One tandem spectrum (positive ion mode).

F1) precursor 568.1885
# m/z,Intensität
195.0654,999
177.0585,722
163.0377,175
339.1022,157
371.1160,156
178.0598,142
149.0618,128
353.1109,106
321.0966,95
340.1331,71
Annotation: The ion is C22H34NO16+. (p = 0.96). Retention 427 s.
Assigned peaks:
- m/z 163.0377 C9H7O3+
- m/z 195.0654 C10H11O4+

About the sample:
Sample origin: Eremophila reticulata
MS platform: micrOTOF-Q II
Preparation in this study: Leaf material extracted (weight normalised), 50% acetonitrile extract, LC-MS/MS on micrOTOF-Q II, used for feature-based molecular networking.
Setting: eremean
Phylogenetic clade: h11
Material: leaf extract
Project: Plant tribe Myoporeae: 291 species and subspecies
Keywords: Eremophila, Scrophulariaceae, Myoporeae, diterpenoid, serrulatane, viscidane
